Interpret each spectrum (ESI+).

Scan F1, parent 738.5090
large (>15%): [184.0742 [C5H15NO4P+],304.2649 [C20H34NO+],305.2682,335.2599 [C21H35O3+],597.4907 [C39H65O4+],598.4940]
small (<15%): [336.2630,599.4973,613.4840]
Interpretation: Composition C41H73NO8P+; not identified further. Class: Glycerophospholipids. (p = 0.99). Retention time: 616 s.

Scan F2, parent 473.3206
large (>15%): [249.0703,305.1313 [C17H22O3P+],361.1947 [C21H30O3P+],362.1993,417.2562 [C25H38O3P+ (loss of C4H8)]]
small (<15%): [306.1346,418.2610]
Interpretation: Likely formula C29H45O3P ([M+H]+, ion C29H46O3P+). Class: Benzene and substituted derivatives. (p = 0.94). Retention time: 589 s.
Candidates for C29H45O3P [M+H]+, with the chance of each: CC(C)(C)c1ccc(OP(C)(=O)Oc2ccc(C(C)(C)C)cc2C(C)(C)C)c(C(C)(C)C)c1, p=25%; bis(2,4-ditert-butylphenyl) methyl phosphite, COP(Oc1ccc(C(C)(C)C)cc1C(C)(C)C)Oc1ccc(C(C)(C)C)cc1C(C)(C)C, p=14%; Cc1cc(C(C)(C)C)c(OP(O)Oc2ccc(C(C)(C)C)cc2C(C)(C)C)c(C(C)(C)C)c1, p=11%; something else, p=50%

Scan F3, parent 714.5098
large (>15%): [573.4916 [C37H65O4+],574.4952]
small (<15%): [304.2660,575.5024 [C37H67O4+]]
Interpretation: Lipid: PE 34:3 (C39H72NO8P, [M+H]+). Retention time: 641 s.

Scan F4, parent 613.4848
large (>15%): [261.2222 [C18H29O+],335.2598 [C21H35O3+],613.4863 [C39H65O5+ (precursor)]]
small (<15%): [133.1009 [C10H13+],135.1178 [C10H15+],147.1166 [C11H15+],259.2071 [C18H27O+],333.2429 [C21H33O3+],337.2767,595.4749 [C39H63O4+ (loss of H2O)]]
Interpretation: Likely formula C39H64O5 ([M+H]+, ion C39H65O5+). Class: Glycerolipids. (p = 0.95). Retention time: 576 s.

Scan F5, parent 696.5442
large (>15%): [262.2542 [C18H32N+],263.2571,516.4802 [C34H62NO2+]]
small (<15%): [250.2533 [C17H32N+],280.2664,504.4822,517.4831,518.4927 [C34H64NO2+],534.4916 [C34H64NO3+],696.5450 [C40H74NO8+ (precursor)]]
Interpretation: Likely formula C40H73NO8 ([M+H]+, ion C40H74NO8+). Class: Sphingolipids. (p = 0.99). Retention time: 600 s.

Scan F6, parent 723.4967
large (>15%): [148.9977,597.4886,598.4918]
small (<15%): [183.0422 [C5H12O5P+],261.2225 [C18H29O+],263.2377 [C18H31O+],335.2604,337.2738 [C21H37O3+],599.4977,723.4948 [C41H72O8P+ (precursor)]]
Interpretation: Likely formula C41H71O8P ([M+H]+, ion C41H72O8P+). (p = 0.99). Retention time: 785 s.
Candidates for C41H71O8P [M+H]+, with the chance of each: CCC=CCC=CCC=CCCCCCCCC(=O)OC(COC(=O)CCCCCCCC=CCC=CCCCCC)COP(=O)(O)OCC, p=47%; something else, p=53%

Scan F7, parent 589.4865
large (>15%): [135.1172 [C10H15+],149.1343,261.2233,311.2594 [C19H35O3+],312.2635,335.2589 [C21H35O3+],336.2653 [C21H36O3+•],571.4760 [C37H63O4+ (loss of H2O)],572.4763,589.4854 [C37H65O5+ (precursor)]]
Interpretation: Likely formula C37H64O5 ([M+H]+, ion C37H65O5+). Class: Glycerolipids. (p = 0.98). Retention time: 591 s.

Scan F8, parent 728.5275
large (>15%): [184.0742 [C5H15NO4P+],599.5074 [C39H67O4+]]
small (<15%): [185.0779,585.4949,600.5085,601.5203 [C39H69O4+],602.5235,603.5370 [C39H71O4+],728.5247]
Interpretation: [M+H]+ of PC 32:3, C40H74NO8P (rule-based lipid annotation). Sum composition; the individual chains are not resolved. Retention time: 620 s.

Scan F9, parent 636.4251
large (>15%): [152.1427 [C10H18N+],183.0434 [C12H7O2+],254.1762 [C14H24NO3+],272.1869 [C14H26NO4+],273.1911,313.2745 [C19H37O3+],510.4183 [C30H56NO5+],511.4208]
small (<15%): [255.1827,314.2803]
Interpretation: Likely formula C32H62NO9P ([M+H]+, ion C32H63NO9P+). Class: Glycerophospholipids. (p = 0.97). Retention time: 571 s.

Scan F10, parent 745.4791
large (>15%): [148.9975 [C2H7NaO4P+],597.4889,619.4709,620.4730,745.4788 [C41H71NaO8P+ (precursor)]]
small (<15%): [167.0079 [C2H9NaO5P+],465.2391,467.2546,598.4921,621.4794]
Interpretation: Likely formula C41H71O8P ([M+Na]+, ion C41H71NaO8P+). Class: Glycerophospholipids. (p = 0.95). Retention time: 786 s.
Candidates for C41H71O8P [M+Na]+, with the chance of each: CCC=CCC=CCC=CCCCCCCCC(=O)OC(COC(=O)CCCCCCCC=CCC=CCCCCC)COP(=O)(O)OCC, p=30%; something else, p=70%

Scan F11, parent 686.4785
large (>15%): [545.4601 [C35H61O4+],546.4634]
small (<15%): [121.1008 [C9H13+],211.2064 [C14H27O+],304.2650 [C20H34NO+],547.4666,561.4910 [C36H65O4+],562.4999]
Interpretation: [M+H]+ of PE 32:3, C37H68NO8P (rule-based lipid annotation). Sum composition; the individual chains are not resolved. Retention time: 594 s.

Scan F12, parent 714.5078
large (>15%): [573.4885 [C37H65O4+],574.4909]
small (<15%): [239.2383 [C16H31O+],575.4954]
Interpretation: Fragments are those of a phosphatidylethanolamine. Mass fits PE 34:3, C39H72NO8P, as [M+H]+. Retention time: 790 s.

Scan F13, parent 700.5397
large (>15%): [248.2393,262.2547 [C18H32N+],263.2574,502.4644 [C33H60NO2+],520.4747 [C33H62NO3+]]
small (<15%): [250.2547,280.2653 [C18H34NO+],503.4683,521.4797,575.5057 [C37H67O4+]]
Interpretation: Lipid HexCer 33:2;O3 (C39H73NO9, [M+H]+); chains and positions are not fixed. (p = 0.95). Retention time: 585 s.

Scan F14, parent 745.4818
large (>15%): [148.9982 [C2H7NaO4P+],597.4905 [C39H65O4+],619.4721,620.4771,745.4810 [C41H71NaO8P+ (precursor)]]
small (<15%): [167.0089 [C2H9NaO5P+],598.4946,617.4567,621.4834,743.4653]
Interpretation: Likely formula C41H71O8P ([M+Na]+, ion C41H71NaO8P+). Class: Glycerophospholipids. (p = 0.95). Retention time: 762 s.
Candidates for C41H71O8P [M+Na]+, with the chance of each: CCC=CCC=CCC=CCCCCCCCC(=O)OC(COC(=O)CCCCCCCC=CCC=CCCCCC)COP(=O)(O)OCC, p=30%; something else, p=70%

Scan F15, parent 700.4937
large (>15%): [262.2547 [C18H32N+],559.4733 [C36H63O4+],560.4791,573.4888 [C37H65O4+],575.5063 [C37H67O4+],576.5107,577.5224 [C37H69O4+],578.5249,700.4868 [C38H71NO8P+ (precursor)]]
small (<15%): [363.2144]
Interpretation: Composition C38H71NO8P+; not identified further. Class: Glycerophospholipids. (p = 1.00). Retention time: 617 s.

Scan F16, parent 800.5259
large (>15%): [146.9824 [C2H5NaO4P+],184.0746 [C5H15NO4P+],595.4756,617.4584 [C41H61O4+],618.4587,741.4520,742.4531,800.5256 [C44H76NNaO8P+ (precursor)]]
small (<15%): [596.4796,619.4624]
Interpretation: Composition C44H76NNaO8P+; not identified further. Class: Glycerophospholipids. (p = 0.98). Retention time: 593 s.

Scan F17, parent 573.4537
large (>15%): [317.2110 [C20H29O3+],318.2123]
small (<15%): [95.0872,107.0852 [C8H11+],109.1018 [C8H13+],121.1028,123.1207,133.0996,135.1181,571.4773]
Interpretation: Composition C36H61O5+; not identified further. (p = 0.93). Retention time: 625 s.

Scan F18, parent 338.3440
large (>15%): [83.0859 [C6H11+],95.0860 [C7H11+],97.1013 [C7H13+],100.0762 [C5H10NO+],114.0920 [C6H12NO+],121.1014 [C9H13+],135.1170 [C10H15+],149.1335 [C11H17+],303.3069,338.3441 [C22H44NO+ (precursor)]]
Interpretation: Composition C22H44NO+; not identified further. Class: Fatty Acyls. (p = 1.00). Retention time: 585 s.

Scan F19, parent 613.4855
large (>15%): [261.2224 [C18H29O+],335.2595 [C21H35O3+],595.4750 [C39H63O4+ (loss of H2O)],613.4855 [C39H65O5+ (precursor)]]
small (<15%): [109.1016 [C8H13+],121.1015 [C9H13+],135.1175 [C10H15+],147.1183,259.2072 [C18H27O+],337.2741 [C21H37O3+]]
Interpretation: Likely formula C39H64O5 ([M+H]+, ion C39H65O5+). Class: Glycerolipids. (p = 0.95). Retention time: 611 s.

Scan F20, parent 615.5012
large (>15%): [261.2219 [C18H29O+],335.2603 [C21H35O3+],337.2759 [C21H37O3+],597.4904 [C39H65O4+ (loss of H2O)],615.5017 [C39H67O5+ (precursor)]]
small (<15%): [109.1019 [C8H13+],121.1024,135.1176 [C10H15+],147.1172 [C11H15+],598.4957]
Interpretation: Best ion formula, uncertain: C39H67O5+. Retention time: 596 s.

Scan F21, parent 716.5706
large (>15%): [262.2544 [C18H32N+],282.2809 [C18H36NO+],536.5065 [C34H66NO3+],537.5101,554.5174 [C34H68NO4+]]
small (<15%): [264.2709,272.2609,518.4958 [C34H64NO2+],538.5129,555.5217]
Interpretation: Likely formula C40H77NO9 ([M+H]+, ion C40H78NO9+). Class: Sphingolipids. (p = 0.98). Retention time: 609 s.

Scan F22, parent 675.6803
large (>15%): [321.3174 [C22H41O+],338.3435 [C22H44NO+],339.3466]
small (<15%): [135.1176 [C10H15+],142.1245,156.1405,303.3070,322.3209,337.1088,575.5057]
Interpretation: Composition C44H87N2O2+; not identified further. Class: Fatty Acyls. (p = 0.99). Retention time: 586 s.

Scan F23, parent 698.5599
large (>15%): [262.2542 [C18H32N+],263.2577,280.2649 [C18H34NO+],518.4955 [C34H64NO2+]]
small (<15%): [250.2542 [C17H32N+],500.4853 [C34H62NO+],519.4985,680.5483 [C40H74NO7+ (loss of H2O)]]
Interpretation: Likely formula C40H75NO8 ([M+H]+, ion C40H76NO8+). Class: Sphingolipids. (p = 0.99). Retention time: 613 s.

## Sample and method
Source given for the study: food metagenome
Mass spectrometer: maXis
This injection: material: zucchini blossom; method: dilution 1x
Dataset: GFOP - subsets - Qemistree
MassIVE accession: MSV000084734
